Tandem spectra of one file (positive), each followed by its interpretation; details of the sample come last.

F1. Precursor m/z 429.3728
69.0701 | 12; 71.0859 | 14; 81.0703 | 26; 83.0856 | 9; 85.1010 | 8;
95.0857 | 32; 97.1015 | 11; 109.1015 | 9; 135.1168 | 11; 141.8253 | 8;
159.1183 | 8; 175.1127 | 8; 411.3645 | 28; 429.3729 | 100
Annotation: Main product ions: 411.3645 C29H47O+, 95.0857 C7H11+, 81.0703 C6H9+, 71.0859 C5H11+. The ion is C29H49O2+. Confidence 1.00. Elutes at 0.1 min.

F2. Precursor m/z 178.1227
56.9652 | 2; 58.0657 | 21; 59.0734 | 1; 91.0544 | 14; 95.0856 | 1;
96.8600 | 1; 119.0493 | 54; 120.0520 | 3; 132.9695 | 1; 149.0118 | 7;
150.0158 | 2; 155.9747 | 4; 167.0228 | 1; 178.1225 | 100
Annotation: The ion is C11H16NO+. Confidence 1.00. Elutes at 0.2 min.
Possible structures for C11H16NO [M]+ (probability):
- 18% (3-formylphenyl)methyl-trimethylazanium, C[N+](C)(C)Cc1cccc(C=O)c1
- 18% (2-formylphenyl)methyl-trimethylazanium, C[N+](C)(C)Cc1ccccc1C=O
- 16% trimethyl(phenacyl)azanium, C[N+](C)(C)CC(=O)c1ccccc1
- 4% (4-formylphenyl)methyl-trimethylazanium, C[N+](C)(C)Cc1ccc(C=O)cc1
- 44% other

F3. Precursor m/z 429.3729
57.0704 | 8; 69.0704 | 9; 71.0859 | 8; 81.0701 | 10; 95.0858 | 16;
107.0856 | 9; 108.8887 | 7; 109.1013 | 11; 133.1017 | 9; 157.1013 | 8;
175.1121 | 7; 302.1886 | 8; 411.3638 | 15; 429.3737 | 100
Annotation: The ion is C29H49O2+. Likely class: Steroids and steroid derivatives. Confidence 1.00. Elutes at 1.1 min.

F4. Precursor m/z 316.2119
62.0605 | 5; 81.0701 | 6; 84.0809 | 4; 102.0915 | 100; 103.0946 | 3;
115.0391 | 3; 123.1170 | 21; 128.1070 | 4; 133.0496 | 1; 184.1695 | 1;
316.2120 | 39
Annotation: Main product ions: 123.1170 C9H15+, 102.0915 C5H12NO+, 81.0701 C6H9+, 62.0605 C2H8NO+. Ion C16H30NO5+, likely [M+H]+ of C16H29NO5; structure open. Confidence 0.92. Elutes at 2.0 min.
Possible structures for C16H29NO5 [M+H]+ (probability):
- 11% COC(=O)CCC(=O)OCCN1C(C)(C)CC(O)CC1(C)C
- 3% CC1(C)CC(OC(=O)CCCC(=O)O)CC(C)(C)N1CCO (in silico)
- 3% COC(=O)CCC(=O)OC1CC(C)(C)N(CCO)C(C)(C)C1 (in silico)
- 83% other

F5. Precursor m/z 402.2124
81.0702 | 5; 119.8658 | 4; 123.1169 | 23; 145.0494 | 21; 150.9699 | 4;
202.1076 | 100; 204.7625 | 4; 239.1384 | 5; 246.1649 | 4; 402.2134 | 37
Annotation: Fragment formulas: 202.1076 C9H16NO4+, 145.0494 C6H9O4+, 123.1169 C9H15+. Ion C19H32NO8+, likely [M+H]+ of C19H31NO8; structure open. Confidence 0.96. Elutes at 2.1 min.
Possible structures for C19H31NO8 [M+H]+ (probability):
- 22% CC1(C)CC(OC(=O)CCC(=O)O)CC(C)(C)N1CCOC(=O)CCC(=O)O (in silico)
- 78% other

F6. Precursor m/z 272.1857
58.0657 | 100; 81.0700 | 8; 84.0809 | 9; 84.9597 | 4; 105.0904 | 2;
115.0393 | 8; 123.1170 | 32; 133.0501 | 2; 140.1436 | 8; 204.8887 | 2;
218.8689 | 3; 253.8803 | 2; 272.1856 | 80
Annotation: Assigned ions: 123.1170 C9H15+, 84.0809 C5H10N+, 81.0700 C6H9+, 58.0657 C3H8N+. Ion C14H26NO4+, likely [M+H]+ of C14H25NO4; structure open. Likely class: Fatty Acyls. Confidence 0.98. Elutes at 2.2 min.
Possible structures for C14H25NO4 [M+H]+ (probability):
- 25% COC(=O)CCC(=O)OC1CC(C)(C)NC(C)(C)C1
- 23% CC1(C)CC(OC(=O)CCCC(=O)O)CC(C)(C)N1
- 4% CC(CC(=O)OC1CC(C)(C)NC(C)(C)C1)C(=O)O
- 48% other

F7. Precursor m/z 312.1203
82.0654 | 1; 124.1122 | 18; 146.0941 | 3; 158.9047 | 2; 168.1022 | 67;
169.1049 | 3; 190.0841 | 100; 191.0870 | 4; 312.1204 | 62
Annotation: Fragment formulas: 190.0841 C9H13NNaO2+, 168.1022 C9H14NO2+. [M+Na]+ of C16H19NO4: Benzoylecgonine, CN1C2CCC1C(C(=O)O)C(OC(=O)c1ccccc1)C2. Confidence 0.93. Elutes at 2.5 min.
Possible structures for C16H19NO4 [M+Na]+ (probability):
- 93% Benzoylecgonine, CN1C2CCC1C(C(=O)O)C(OC(=O)c1ccccc1)C2
- 7% other

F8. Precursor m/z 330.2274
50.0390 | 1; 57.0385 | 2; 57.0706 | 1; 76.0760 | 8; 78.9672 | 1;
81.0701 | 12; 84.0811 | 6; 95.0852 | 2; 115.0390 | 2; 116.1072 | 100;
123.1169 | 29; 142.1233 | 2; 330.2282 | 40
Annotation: Main product ions: 123.1169 C9H15+, 116.1072 C6H14NO+. Ion C17H32NO5+, likely [M+H]+ of C17H31NO5; structure open. Confidence 0.97. Elutes at 2.5 min.
Possible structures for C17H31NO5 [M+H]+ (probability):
- 9% COCCN1C(C)(C)CC(OC(=O)CCCC(=O)O)CC1(C)C (in silico)
- 6% COCCN1C(C)(C)CC(OC(=O)CCC(=O)OC)CC1(C)C (in silico)
- 85% other

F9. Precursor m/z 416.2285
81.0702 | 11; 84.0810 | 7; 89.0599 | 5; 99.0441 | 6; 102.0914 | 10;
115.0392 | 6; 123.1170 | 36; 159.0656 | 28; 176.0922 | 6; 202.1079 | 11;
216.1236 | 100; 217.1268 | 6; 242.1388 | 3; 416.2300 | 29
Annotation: Fragment formulas: 216.1236 C10H18NO4+, 123.1170 C9H15+. Ion C20H34NO8+, likely [M+H]+ of C20H33NO8; structure open. Confidence 0.95. Elutes at 2.6 min.

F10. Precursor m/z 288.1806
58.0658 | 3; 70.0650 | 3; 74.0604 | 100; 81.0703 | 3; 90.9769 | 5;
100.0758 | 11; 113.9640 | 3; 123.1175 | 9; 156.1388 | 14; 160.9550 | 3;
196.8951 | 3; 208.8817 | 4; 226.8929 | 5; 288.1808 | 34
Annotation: Main product ions: 156.1388 C9H18NO+, 123.1175 C9H15+, 100.0758 C5H10NO+, 74.0604 C3H8NO+. Ion C14H26NO5+, likely [M+H]+ of C14H25NO5; structure open. Confidence 0.96. Elutes at 2.8 min.
Possible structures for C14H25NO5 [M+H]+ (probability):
- 16% COC(=O)CCC(=O)OC1CC(C)(C)N(O)C(C)(C)C1
- 11% CC1(C)CC(OC(=O)CCCC(=O)O)CC(C)(C)N1O (in silico)
- 4% CC(CC(=O)O)C(=O)OC1CC(C)(C)N(O)C(C)(C)C1
- 69% other

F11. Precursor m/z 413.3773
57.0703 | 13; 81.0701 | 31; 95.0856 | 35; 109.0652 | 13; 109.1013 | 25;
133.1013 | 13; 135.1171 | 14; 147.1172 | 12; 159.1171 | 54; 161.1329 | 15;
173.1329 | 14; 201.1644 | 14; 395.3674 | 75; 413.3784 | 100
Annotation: Main product ions: 395.3674 C29H47+, 159.1171 C12H15+. The ion is C29H49O+. Confidence 1.00. Elutes at 3.1 min.

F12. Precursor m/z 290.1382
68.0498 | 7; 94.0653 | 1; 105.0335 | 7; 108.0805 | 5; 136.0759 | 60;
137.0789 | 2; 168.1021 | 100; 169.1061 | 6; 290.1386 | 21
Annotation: Level 2: Norcocaine | C16H19NO4 | [M+H]+ | C1CC2CC(OC(=O)c3ccccc3)C(C(=O)OC)C1N2. Elutes at 3.1 min.

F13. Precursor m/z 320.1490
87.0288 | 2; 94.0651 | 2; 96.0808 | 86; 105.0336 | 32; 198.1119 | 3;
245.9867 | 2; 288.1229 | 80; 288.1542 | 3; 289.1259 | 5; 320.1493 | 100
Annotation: Main product ions: 288.1229 C16H18NO4+, 105.0336 C7H5O+, 96.0808 C6H10N+. Ion formula probably C17H22NO5+. Confidence 0.51. Elutes at 3.2 min.
Possible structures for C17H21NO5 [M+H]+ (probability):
- 7% COC(=O)C1C(OC(=O)c2ccccc2)C(O)C2CCC1N2C
- 4% COC(=O)C1(O)C(OC(=O)c2ccccc2)CC2CCC1N2C
- 4% COC(=O)C1C(OC(=O)c2ccccc2)CC2CCC1[N+]2(C)[O-]
- 85% other

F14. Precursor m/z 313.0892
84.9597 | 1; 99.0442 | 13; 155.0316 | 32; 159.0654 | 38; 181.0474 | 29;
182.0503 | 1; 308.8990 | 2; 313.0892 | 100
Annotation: Peaks explained: 181.0474 C7H10NaO4+, 159.0654 C7H11O4+, 155.0316 C5H8NaO4+. Ion C12H18NaO8+, likely [M+Na]+ of C12H18O8; structure open. Confidence 0.99. Elutes at 3.6 min.
Possible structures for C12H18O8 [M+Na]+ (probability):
- 17% COC(=O)CCC(=O)OCCOC(=O)CCC(=O)OC
- 11% 2-(2-acetyloxypropanoyloxy)ethyl 2-acetyloxypropanoate, CC(=O)OC(C)C(=O)OCCOC(=O)C(C)OC(C)=O
- 10% 2,3-diacetyloxypropyl 2-acetyloxypropanoate, CC(=O)OCC(COC(=O)C(C)OC(C)=O)OC(C)=O
- 9% 2-(3-acetyloxypropanoyloxy)ethyl 3-acetyloxypropanoate, CC(=O)OCCC(=O)OCCOC(=O)CCOC(C)=O
- 53% other

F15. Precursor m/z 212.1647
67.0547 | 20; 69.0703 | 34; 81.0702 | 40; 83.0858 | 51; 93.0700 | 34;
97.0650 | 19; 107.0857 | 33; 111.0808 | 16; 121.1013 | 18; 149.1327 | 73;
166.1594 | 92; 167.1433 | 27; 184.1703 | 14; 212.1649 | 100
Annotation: Main product ions: 166.1594 C11H20N+, 149.1327 C11H17+. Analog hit: Dodecanedioic acid | O=C(O)CCCCCCCCCCC(=O)O | [M+H-H2O]+ | delta -0.9840 | +HN -O. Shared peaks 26, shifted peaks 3. Ion formula C12H22NO2+. The scaffold is a hypothesis. Elutes at 3.9 min.

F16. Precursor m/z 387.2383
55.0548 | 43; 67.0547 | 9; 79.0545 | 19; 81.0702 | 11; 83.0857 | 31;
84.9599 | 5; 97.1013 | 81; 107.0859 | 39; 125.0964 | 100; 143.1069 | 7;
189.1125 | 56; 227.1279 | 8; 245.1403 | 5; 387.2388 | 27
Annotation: Assigned ions: 125.0964 C8H13O+, 97.1013 C7H13+. The ion is C20H35O7+. Confidence 1.00. Elutes at 4.4 min.

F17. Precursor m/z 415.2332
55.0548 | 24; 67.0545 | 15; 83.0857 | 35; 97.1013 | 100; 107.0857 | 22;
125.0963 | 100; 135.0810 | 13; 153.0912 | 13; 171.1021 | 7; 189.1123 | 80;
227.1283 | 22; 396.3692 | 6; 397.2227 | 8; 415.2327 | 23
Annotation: Fragment formulas: 189.1123 C9H17O4+, 125.0963 C8H13O+, 97.1013 C7H13+, 83.0857 C6H11+. The ion is C21H35O8+. Confidence 0.94. Elutes at 4.5 min.

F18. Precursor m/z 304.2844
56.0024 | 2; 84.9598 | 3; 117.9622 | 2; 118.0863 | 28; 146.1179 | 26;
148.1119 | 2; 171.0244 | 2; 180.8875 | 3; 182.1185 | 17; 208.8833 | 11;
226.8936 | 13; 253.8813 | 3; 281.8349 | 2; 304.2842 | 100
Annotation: Assigned ions: 146.1179 C7H16NO2+, 118.0863 C5H12NO2+. The ion is C17H38NO3+. Likely class: Organonitrogen compounds. Confidence 0.98. Elutes at 4.7 min.
Possible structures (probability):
- 12% 2-[3-decoxypropyl(2-hydroxyethyl)amino]ethanol, CCCCCCCCCCOCCCN(CCO)CCO as [M+H]+
- 3% CCCCCCCCCC[N+](CCO)(CCO)CCCO as [M]+ (in silico)
- 85% other

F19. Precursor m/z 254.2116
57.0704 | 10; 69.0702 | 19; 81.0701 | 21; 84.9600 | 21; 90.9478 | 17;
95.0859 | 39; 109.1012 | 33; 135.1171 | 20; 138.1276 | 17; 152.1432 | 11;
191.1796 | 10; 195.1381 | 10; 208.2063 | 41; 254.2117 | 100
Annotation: Main product ions: 208.2063 C14H26N+, 135.1171 C10H15+, 109.1012 C8H13+, 95.0859 C7H11+, 81.0701 C6H9+, 69.0702 C5H9+. The ion is C15H28NO2+. Confidence 1.00. Elutes at 5.0 min.

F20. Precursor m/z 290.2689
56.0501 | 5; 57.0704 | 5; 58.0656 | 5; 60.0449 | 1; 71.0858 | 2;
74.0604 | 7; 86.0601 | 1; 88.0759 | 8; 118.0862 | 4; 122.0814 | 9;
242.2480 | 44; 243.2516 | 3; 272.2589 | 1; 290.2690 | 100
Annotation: Peaks explained: 242.2480 C15H32NO+, 122.0814 C4H12NO3+, 88.0759 C4H10NO+. Ion C16H36NO3+, likely [M+H]+ of C16H35NO3; structure open. Likely class: Organonitrogen compounds. Confidence 0.90. Elutes at 5.1 min.
Possible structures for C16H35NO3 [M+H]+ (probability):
- 49% N,N-bis(2-hydroxyethyl)dodecan-1-amine oxide, CCCCCCCCCCCC[N+]([O-])(CCO)CCO
- 51% other

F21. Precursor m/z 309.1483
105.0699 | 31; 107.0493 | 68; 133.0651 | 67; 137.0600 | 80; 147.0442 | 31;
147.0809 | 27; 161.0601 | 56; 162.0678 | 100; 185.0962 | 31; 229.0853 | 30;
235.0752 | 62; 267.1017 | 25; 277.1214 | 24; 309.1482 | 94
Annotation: Fragments: 235.0752 C16H11O2+, 185.0962 C13H13O+, 161.0601 C10H9O2+, 137.0600 C8H9O2+, 133.0651 C9H9O+, 107.0493 C7H7O+. The ion is C20H21O3+. Confidence 0.98. Elutes at 5.1 min.

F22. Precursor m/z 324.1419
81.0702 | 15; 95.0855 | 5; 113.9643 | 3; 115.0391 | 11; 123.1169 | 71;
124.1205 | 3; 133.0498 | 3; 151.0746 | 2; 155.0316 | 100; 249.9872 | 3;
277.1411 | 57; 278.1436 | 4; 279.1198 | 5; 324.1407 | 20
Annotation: Fragments: 155.0316 C5H8NaO4+, 123.1169 C9H15+. Ion C14H23NNaO6+, likely [M+Na]+ of C14H23NO6; structure open. Confidence 0.97. Elutes at 5.6 min.

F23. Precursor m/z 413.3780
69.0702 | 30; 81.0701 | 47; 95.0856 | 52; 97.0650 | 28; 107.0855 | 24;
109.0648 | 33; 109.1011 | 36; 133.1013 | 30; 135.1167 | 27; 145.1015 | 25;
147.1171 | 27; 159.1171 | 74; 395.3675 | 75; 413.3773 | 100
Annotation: Assigned ions: 395.3675 C29H47+, 159.1171 C12H15+, 109.1011 C8H13+, 109.0648 C7H9O+, 95.0856 C7H11+, 81.0701 C6H9+. The ion is C29H49O+. Confidence 1.00. Elutes at 7.1 min.

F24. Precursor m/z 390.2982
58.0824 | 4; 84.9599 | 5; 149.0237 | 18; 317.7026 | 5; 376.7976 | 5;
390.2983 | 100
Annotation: No confident match or formula. Elutes at 7.1 min.

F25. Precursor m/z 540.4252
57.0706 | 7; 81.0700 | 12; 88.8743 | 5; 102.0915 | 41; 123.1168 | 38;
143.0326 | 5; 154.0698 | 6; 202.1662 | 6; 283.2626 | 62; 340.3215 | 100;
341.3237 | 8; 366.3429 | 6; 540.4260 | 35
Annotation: Fragments: 340.3215 C21H42NO2+, 283.2626 C18H35O2+, 123.1168 C9H15+, 102.0915 C5H12NO+, 81.0700 C6H9+, 57.0706 C4H9+. Ion C31H58NO6+, likely [M+H]+ of C31H57NO6; structure open. Confidence 0.95. Elutes at 7.3 min.
Possible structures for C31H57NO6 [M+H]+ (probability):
- 23% CCCCCCCCCCCCCCCC(=O)OCCN1C(C)(C)CC(OC(=O)CCC(=O)O)CC1(C)C (in silico)
- 77% other

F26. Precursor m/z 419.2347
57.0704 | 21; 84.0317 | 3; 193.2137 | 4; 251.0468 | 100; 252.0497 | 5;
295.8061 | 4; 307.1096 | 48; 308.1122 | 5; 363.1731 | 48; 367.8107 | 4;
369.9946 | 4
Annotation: Assigned ions: 363.1731 C20H28O4P+, 251.0468 C12H12O4P+. The ion is C24H36O4P+. Likely class: Organic phosphoric acids and derivatives. Possibly formed in the source. Confidence 0.99. Elutes at 8.0 min.

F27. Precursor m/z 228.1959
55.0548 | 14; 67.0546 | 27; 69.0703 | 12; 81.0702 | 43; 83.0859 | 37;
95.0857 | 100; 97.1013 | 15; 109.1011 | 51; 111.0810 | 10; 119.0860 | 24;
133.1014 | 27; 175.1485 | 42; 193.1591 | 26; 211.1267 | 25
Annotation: Assigned ions: 109.1011 C8H13+, 95.0857 C7H11+, 81.0702 C6H9+. The ion is C13H26NO2+. Confidence 1.00. Elutes at 8.2 min.

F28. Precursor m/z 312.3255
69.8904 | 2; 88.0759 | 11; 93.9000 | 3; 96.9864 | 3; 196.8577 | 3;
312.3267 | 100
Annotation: The ion is C20H42NO+. Confidence 0.92. Elutes at 9.0 min.
Possible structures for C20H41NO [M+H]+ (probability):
- 14% 4-hexadecylmorpholine, CCCCCCCCCCCCCCCCN1CCOCC1
- 86% other

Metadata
Instrument: Q Exactive
Sample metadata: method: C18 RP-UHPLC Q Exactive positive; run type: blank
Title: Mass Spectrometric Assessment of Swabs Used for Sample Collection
